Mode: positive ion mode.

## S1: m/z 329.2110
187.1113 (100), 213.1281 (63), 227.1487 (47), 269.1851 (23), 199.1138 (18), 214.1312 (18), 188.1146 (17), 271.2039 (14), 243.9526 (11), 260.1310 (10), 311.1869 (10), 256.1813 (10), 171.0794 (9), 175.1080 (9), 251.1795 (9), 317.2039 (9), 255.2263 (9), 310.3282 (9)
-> Likely formula C21H28O3 ([M+H]+, ion C21H29O3+). Likely class: Prenol lipids. Retention time: 439 s.
Chance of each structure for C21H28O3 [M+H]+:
  methyl 7-oxodehydroabietate, COC(=O)C1(C)CCCC2(C)c3ccc(C(C)C)cc3C(=O)CC12: 0.37
  C=C1C(=O)C23CCC4C(C)(C(=O)OC)CCCC4(C)C2=CCC1C3: 0.09
  COC(=O)C1(C)CCCC2(C)c3cc(O)c(C(C)C)cc3C=CC12: 0.04
  CCC1(C(=O)O)CCCC2(C)c3ccc(C(C)C)cc3C(=O)CC12: 0.04
  not listed: 0.46
Annotated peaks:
  251.1795: C19H23+ loss of C2H6O3
  213.1281: C15H17O+
  187.1113: C13H15O+
  171.0794: C12H11O+

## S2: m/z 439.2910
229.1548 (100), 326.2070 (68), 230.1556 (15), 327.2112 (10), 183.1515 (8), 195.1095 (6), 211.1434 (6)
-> Likely formula C22H38N4O5 ([M+H]+, ion C22H39N4O5+). Likely class: Polypeptides. Retention time: 198 s.
Chance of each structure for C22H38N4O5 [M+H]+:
  CC(C)CC(N)C(=O)N1CCCC1C(=O)N1CCCC1C(=O)NC(CC(C)C)C(=O)O: 0.06
  CCC(C)C(N)C(=O)N1CCCC1C(=O)N1CCCC1C(=O)NC(CC(C)C)C(=O)O (in silico): 0.05
  CCC(C)C(N)C(=O)N1CCCC1C(=O)N1CCCC1C(=O)NC(C(=O)O)C(C)CC (in silico): 0.04
  not listed: 0.85
Annotated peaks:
  326.2070: C16H28N3O4+
  229.1548: C11H21N2O3+
  211.1434: C11H19N2O2+

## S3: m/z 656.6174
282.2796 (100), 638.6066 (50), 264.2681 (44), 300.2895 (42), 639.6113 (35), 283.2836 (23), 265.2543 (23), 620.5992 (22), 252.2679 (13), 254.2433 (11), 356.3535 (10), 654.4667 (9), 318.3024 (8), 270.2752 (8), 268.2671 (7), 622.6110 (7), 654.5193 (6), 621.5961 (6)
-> Likely formula C40H81NO5 ([M+H]+, ion C40H82NO5+). Likely class: Sphingolipids. Retention time: 588 s.
Annotated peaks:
  638.6066: C40H80NO4+ loss of H2O
  620.5992: C40H78NO3+ loss of 2 H2O
  356.3535: C22H46NO2+
  300.2895: C18H38NO2+
  282.2796: C18H36NO+
  264.2681: C18H34N+
  252.2679: C17H34N+

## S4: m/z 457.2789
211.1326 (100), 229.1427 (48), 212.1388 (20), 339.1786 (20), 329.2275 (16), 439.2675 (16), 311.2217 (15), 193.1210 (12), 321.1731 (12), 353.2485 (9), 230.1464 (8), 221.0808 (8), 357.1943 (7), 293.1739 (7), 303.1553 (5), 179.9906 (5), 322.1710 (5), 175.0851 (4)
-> The ion is C24H41O8+. Retention time: 520 s.
Annotated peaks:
  439.2675: C24H39O7+ loss of H2O
  339.1786: C18H27O6+
  311.2217: C18H31O4+
  293.1739: C17H25O4+
  229.1427: C12H21O4+
  221.0808: C12H13O4+
  211.1326: C12H19O3+

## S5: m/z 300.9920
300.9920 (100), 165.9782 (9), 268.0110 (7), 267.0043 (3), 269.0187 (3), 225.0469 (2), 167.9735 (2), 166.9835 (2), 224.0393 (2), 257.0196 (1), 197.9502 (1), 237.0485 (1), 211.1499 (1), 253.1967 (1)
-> Likely formula C14H8N2S3 ([M+H]+, ion C14H9N2S3+). Likely class: Benzothiazoles. Retention time: 416 s.
Chance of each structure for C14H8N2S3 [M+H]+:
  1-isothiocyanato-4-(4-isothiocyanatophenyl)sulfanylbenzene, S=C=Nc1ccc(Sc2ccc(N=C=S)cc2)cc1: 0.04
  2-(1,3-benzothiazol-2-ylsulfanyl)-1,3-benzothiazole, c1ccc2sc(Sc3nc4ccccc4s3)nc2c1: 0.03
  1-isothiocyanato-2-(2-isothiocyanatophenyl)sulfanylbenzene, S=C=Nc1ccccc1Sc1ccccc1N=C=S: 0.03
  3-(1,3-benzothiazol-2-yl)-1,3-benzothiazole-2-thione, S=c1sc2ccccc2n1-c1nc2ccccc2s1: 0.03
  2-(4-isothiocyanatophenyl)sulfanyl-1,3-benzothiazole, S=C=Nc1ccc(Sc2nc3ccccc3s2)cc1: 0.03
  not listed: 0.84
Annotated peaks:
  300.9920: precursor
  269.0187: C14H9N2S2+ loss of S
  268.0110: C14H8N2S2+•
  257.0196: C13H9N2S2+ loss of CS
  237.0485: C14H9N2S+ loss of S2
  225.0469: C13H9N2S+ loss of CS2
  224.0393: C13H8N2S+•
  197.9502: C7H4NS3+
  165.9782: C7H4NS2+

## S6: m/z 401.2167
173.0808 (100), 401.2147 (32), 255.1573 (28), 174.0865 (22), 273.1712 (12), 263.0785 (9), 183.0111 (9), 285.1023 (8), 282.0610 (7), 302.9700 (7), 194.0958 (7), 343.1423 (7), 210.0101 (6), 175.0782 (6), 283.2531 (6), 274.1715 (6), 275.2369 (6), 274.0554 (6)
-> The ion is C20H33O8+. Another ion of the same compound would help confirm this. Retention time: 354 s.
Annotated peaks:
  401.2147: precursor
  173.0808: C8H13O4+

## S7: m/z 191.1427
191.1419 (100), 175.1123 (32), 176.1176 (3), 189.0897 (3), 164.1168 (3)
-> The ion is C13H19O+. Retention time: 446 s.
Annotated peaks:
  191.1419: precursor
  175.1123: C12H15O+ loss of CH4

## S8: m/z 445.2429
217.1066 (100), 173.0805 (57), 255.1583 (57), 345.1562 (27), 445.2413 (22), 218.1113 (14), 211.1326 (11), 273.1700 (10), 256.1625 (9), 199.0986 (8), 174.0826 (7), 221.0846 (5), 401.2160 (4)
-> The ion is C22H37O9+. Another ion of the same compound would help confirm this. Retention time: 351 s.
Annotated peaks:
  445.2413: precursor
  401.2160: C20H33O8+ loss of C2H4O
  273.1700: C14H25O5+
  255.1583: C14H23O4+
  217.1066: C10H17O5+
  211.1326: C12H19O3+
  173.0805: C8H13O4+

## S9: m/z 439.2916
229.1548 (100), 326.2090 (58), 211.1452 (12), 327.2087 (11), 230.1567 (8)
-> Likely formula C22H38N4O5 ([M+H]+, ion C22H39N4O5+). Likely class: Polypeptides. Retention time: 197 s.
Chance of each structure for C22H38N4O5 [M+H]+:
  CC(C)CC(N)C(=O)N1CCCC1C(=O)N1CCCC1C(=O)NC(CC(C)C)C(=O)O: 0.06
  CCC(C)C(N)C(=O)N1CCCC1C(=O)N1CCCC1C(=O)NC(CC(C)C)C(=O)O (in silico): 0.05
  CCC(C)C(N)C(=O)N1CCCC1C(=O)N1CCCC1C(=O)NC(C(=O)O)C(C)CC (in silico): 0.04
  not listed: 0.85
Annotated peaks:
  229.1548: C11H21N2O3+

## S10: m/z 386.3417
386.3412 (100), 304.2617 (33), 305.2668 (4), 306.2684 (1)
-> Likely formula C26H43NO ([M+H]+, ion C26H44NO+). Retention time: 543 s.
Chance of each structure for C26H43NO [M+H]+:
  CC1CCC2C(CCC3C2CCC2(C)C(C(=O)NC4CCCCC4)CCC32)C1: 0.05
  CCC1(C)CC=C2C(CCC3C(C)(C(=O)NC4CCCCC4)CCCC23C)C1 (in silico): 0.05
  C=C1CCC2C(CC)(CCC3C(C)(C(=O)NC4CCCCC4)CCCC23C)C1: 0.03
  not listed: 0.87
Annotated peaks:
  386.3412: precursor
  304.2617: C20H34NO+ loss of C6H10

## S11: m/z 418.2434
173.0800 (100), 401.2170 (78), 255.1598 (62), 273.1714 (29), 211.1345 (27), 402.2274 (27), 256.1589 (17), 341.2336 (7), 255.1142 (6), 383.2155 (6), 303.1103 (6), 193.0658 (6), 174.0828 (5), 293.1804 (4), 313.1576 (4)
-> The ion is C20H36NO8+. Retention time: 354 s.
Annotated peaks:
  401.2170: C20H33O8+ loss of NH3
  273.1714: C17H23NO2+•
  255.1598: C14H23O4+
  211.1345: C15H17N+•
  173.0800: C8H13O4+

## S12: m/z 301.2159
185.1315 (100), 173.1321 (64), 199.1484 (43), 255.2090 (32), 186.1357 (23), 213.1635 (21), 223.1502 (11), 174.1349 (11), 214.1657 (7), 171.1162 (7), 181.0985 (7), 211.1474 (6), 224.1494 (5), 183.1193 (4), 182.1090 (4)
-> Likely formula C20H28O2 ([M+H]+, ion C20H29O2+). Retention time: 433 s.
Chance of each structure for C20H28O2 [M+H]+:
  dehydroabietic acid, CC(C)c1ccc2c(c1)CCC1C(C)(C(=O)O)CCCC21C: 0.12
  CC(C)c1ccc2c(c1)CC(O)C1C(C)(C=O)CCCC21C: 0.04
  CC(C)c1ccc2c(c1)CCC1C2(C)CCC(O)C1(C)C=O: 0.04
  not listed: 0.80
Annotated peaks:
  213.1635: C16H21+ loss of C4H8O2
  211.1474: C16H19+ loss of C4H10O2
  199.1484: C15H19+
  185.1315: C14H17+
  173.1321: C13H17+
  171.1162: C13H15+

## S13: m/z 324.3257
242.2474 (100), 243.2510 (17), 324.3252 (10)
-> Likely formula C21H41NO ([M+H]+, ion C21H42NO+). Retention time: 530 s.
Chance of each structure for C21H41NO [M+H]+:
  CCCCCCCCCCCCCCC(=O)NC1CCCCC1 (in silico): 0.10
  not listed: 0.90
Annotated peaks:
  324.3252: precursor
  242.2474: C15H32NO+ loss of C6H10

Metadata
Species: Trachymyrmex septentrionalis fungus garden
Instrument: maXis
Extract: dichloromethane/methanol
Method: C18 reversed phase, ESI, maXis Q-TOF
Material: fungus garden
Title: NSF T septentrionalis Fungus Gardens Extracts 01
